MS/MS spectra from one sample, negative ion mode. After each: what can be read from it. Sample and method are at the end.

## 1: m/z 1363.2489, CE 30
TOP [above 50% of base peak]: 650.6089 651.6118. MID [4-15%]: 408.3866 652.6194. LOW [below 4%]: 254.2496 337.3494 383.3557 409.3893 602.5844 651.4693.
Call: Unknown. RT 1097 s.

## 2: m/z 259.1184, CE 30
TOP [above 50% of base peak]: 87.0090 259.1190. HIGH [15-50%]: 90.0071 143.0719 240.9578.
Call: The ion is C12H19O6-. (p = 0.93). RT 1095 s.
Fragment ions: 259.1190: C12H19O6- precursor; 143.0719: C7H11O3-; 87.0090: C3H3O3-

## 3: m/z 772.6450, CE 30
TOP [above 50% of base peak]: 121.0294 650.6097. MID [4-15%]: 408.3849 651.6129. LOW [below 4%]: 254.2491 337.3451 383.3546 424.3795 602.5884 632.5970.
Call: No confident match or formula. RT 1096 s.

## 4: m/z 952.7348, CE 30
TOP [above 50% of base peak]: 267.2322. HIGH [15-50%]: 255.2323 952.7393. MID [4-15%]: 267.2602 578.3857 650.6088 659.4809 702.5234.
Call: Unknown. RT 1096 s.

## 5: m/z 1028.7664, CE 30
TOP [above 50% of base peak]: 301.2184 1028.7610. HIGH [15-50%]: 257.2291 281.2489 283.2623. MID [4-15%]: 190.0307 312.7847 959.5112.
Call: Unknown. RT 1095 s.

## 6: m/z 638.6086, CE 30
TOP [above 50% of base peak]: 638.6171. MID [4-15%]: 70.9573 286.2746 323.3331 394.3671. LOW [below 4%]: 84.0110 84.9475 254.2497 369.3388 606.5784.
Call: Not annotated. RT 1095 s.

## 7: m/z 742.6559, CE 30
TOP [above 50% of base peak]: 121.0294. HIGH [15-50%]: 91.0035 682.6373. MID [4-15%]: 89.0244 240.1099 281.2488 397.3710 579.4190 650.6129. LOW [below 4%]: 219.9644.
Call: Lipid Cer 42:0;O4 (C42H85NO5, [M+CH3COO]-); chains and positions are not fixed. (p = 0.95). RT 1097 s.
Fragment ions: 682.6373: C42H84NO5- (loss of C2H4O2); 281.2488: C18H33O2-; 121.0294: C7H5O2-; 91.0035: C2H3O4-; 89.0244: C3H5O3-

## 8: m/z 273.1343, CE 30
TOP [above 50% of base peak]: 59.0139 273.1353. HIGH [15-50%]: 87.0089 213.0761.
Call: The ion is C13H21O6-. (p = 0.99). RT 1099 s.
Fragment ions: 273.1353: C13H21O6- precursor; 213.0761: C10H13O5- (loss of C3H8O); 87.0089: C3H3O3-; 59.0139: C2H3O2-

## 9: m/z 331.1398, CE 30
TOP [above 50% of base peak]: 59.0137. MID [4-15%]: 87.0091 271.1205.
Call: The ion is C15H23O8-. (p = 0.99). RT 1100 s.
Fragment ions: 87.0091: C3H3O3-; 59.0137: C2H3O2-

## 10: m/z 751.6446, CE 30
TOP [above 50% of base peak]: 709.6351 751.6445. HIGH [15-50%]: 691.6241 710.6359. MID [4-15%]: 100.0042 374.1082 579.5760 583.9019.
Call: The ion is C46H87O7-. (p = 0.96). RT 1096 s.
Fragment ions: 751.6445: C46H87O7- precursor; 709.6351: C44H85O6- (loss of C2H2O); 691.6241: C44H83O5- (loss of C2H4O2)

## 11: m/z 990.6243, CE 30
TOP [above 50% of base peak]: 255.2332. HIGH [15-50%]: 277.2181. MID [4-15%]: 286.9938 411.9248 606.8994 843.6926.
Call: No annotation. RT 1096 s.

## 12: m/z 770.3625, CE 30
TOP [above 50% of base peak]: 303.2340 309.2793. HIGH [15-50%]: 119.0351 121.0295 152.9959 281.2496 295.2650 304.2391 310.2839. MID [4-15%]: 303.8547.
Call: Not annotated. RT 1095 s.

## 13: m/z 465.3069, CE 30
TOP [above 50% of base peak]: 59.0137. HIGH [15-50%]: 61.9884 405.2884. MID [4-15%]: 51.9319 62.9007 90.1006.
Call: No annotation. RT 1098 s.

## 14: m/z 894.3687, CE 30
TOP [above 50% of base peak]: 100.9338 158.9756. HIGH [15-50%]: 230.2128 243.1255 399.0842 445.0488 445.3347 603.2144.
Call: No confident match or formula. RT 1100 s.

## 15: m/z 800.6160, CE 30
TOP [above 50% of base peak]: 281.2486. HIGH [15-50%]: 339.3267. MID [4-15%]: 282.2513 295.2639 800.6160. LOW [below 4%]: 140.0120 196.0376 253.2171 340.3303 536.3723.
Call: [M-H]- of PE 18:1_22:0, C45H88NO8P (rule-based lipid annotation). RT 1095 s.
Fragment ions: 800.6160: C45H87NO8P- precursor; 339.3267: C22H43O2-; 295.2639: C19H35O2-; 281.2486: C18H33O2-

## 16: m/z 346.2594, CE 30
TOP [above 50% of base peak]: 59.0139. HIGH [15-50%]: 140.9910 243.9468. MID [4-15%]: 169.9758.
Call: The ion is C18H36NO5-. (p = 0.96). RT 1100 s.
Fragment ions: 59.0139: C2H3O2-

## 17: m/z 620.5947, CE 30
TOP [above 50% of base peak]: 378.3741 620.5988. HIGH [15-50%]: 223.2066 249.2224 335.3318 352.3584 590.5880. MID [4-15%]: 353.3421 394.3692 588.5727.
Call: No annotation. RT 1098 s.

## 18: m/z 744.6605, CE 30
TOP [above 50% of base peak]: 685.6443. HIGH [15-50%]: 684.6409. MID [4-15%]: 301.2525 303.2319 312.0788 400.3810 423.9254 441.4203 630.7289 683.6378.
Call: Not annotated. RT 1101 s.

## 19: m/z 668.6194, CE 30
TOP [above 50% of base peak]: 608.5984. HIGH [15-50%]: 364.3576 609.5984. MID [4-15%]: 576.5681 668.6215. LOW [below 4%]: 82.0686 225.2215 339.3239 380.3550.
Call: Lipid Cer 39:0;O2 (C39H79NO3, [M+CH3COO]-); chains and positions are not fixed. (p = 0.97). RT 1096 s.
Fragment ions: 668.6215: C41H82NO5- precursor; 608.5984: C39H78NO3- (loss of C2H4O2); 364.3576: C24H46NO-

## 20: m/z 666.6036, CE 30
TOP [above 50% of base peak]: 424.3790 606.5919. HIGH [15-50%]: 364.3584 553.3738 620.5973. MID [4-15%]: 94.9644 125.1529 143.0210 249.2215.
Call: The ion is C41H80NO5-. (p = 0.99). RT 1095 s.
Fragment ions: 620.5973: C40H78NO3- (loss of CH2O2); 424.3790: C26H50NO3-; 364.3584: C24H46NO-; 249.2215: C17H29O-

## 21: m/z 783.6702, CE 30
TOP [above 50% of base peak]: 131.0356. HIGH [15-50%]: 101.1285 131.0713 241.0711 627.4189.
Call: Unknown. RT 1098 s.

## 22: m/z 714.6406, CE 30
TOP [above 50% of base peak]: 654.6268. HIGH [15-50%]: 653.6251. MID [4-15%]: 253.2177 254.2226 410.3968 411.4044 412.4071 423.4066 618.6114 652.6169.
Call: Unassigned. RT 1098 s.

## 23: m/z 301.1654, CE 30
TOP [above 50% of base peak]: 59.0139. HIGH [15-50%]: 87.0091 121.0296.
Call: The ion is C15H25O6-. (p = 0.99). RT 1095 s.
Fragment ions: 121.0296: C7H5O2-; 87.0091: C3H3O3-; 59.0139: C2H3O2-

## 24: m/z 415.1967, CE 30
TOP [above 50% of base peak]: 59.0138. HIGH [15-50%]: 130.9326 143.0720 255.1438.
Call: The ion is C20H31O9-. (p = 0.93). RT 1097 s.
Fragment ions: 143.0720: C7H11O3-; 59.0138: C2H3O2-

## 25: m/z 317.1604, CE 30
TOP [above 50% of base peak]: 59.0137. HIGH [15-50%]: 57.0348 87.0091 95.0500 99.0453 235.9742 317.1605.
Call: Best ion formula, uncertain: C15H25O7-. (p = 0.84). RT 1097 s.
Fragment ions: 317.1605: C15H25O7- precursor; 99.0453: C5H7O2-; 95.0500: C6H7O-; 87.0091: C3H3O3-; 59.0137: C2H3O2-; 57.0348: C3H5O-

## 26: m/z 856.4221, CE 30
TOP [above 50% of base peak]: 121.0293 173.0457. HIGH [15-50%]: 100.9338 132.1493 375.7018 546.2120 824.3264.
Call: Unassigned. RT 1100 s.

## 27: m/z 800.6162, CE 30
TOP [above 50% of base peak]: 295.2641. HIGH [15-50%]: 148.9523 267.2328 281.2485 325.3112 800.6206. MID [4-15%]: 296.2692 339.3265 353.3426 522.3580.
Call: [M-H]- of PE 19:1_21:0, C45H88NO8P (rule-based lipid annotation). Double-bond positions are not determined. RT 1101 s.
Fragment ions: 800.6206: C45H87NO8P- precursor; 353.3426: C23H45O2-; 339.3265: C22H43O2-; 325.3112: C21H41O2-; 295.2641: C19H35O2-; 281.2485: C18H33O2-; 267.2328: C17H31O2-; 148.9523: C2NO5P-•

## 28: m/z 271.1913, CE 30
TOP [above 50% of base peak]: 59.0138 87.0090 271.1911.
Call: The ion is C15H27O4-. (p = 0.99). RT 1096 s.
Fragment ions: 271.1911: C15H27O4- precursor; 87.0090: C3H3O3-; 59.0138: C2H3O2-

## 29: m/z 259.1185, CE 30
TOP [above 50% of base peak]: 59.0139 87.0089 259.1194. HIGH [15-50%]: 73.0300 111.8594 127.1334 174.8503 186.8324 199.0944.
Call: The ion is C12H19O6-. (p = 0.99). RT 1101 s.
Fragment ions: 259.1194: C12H19O6- precursor; 87.0089: C3H3O3-; 73.0300: C3H5O2-; 59.0139: C2H3O2-

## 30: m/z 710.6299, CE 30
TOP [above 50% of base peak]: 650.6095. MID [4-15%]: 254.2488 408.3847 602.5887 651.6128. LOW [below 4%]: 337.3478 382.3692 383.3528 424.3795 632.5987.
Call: The ion is C43H84NO6-. (p = 1.00). RT 1101 s.
Fragment ions: 650.6095: C41H80NO4- (loss of C2H4O2); 602.5887: C40H76NO2-; 408.3847: C26H50NO2-; 254.2488: C16H32NO-

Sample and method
Mass spectrometer: Thermo Orbitrap ID-X Tribrid
Sample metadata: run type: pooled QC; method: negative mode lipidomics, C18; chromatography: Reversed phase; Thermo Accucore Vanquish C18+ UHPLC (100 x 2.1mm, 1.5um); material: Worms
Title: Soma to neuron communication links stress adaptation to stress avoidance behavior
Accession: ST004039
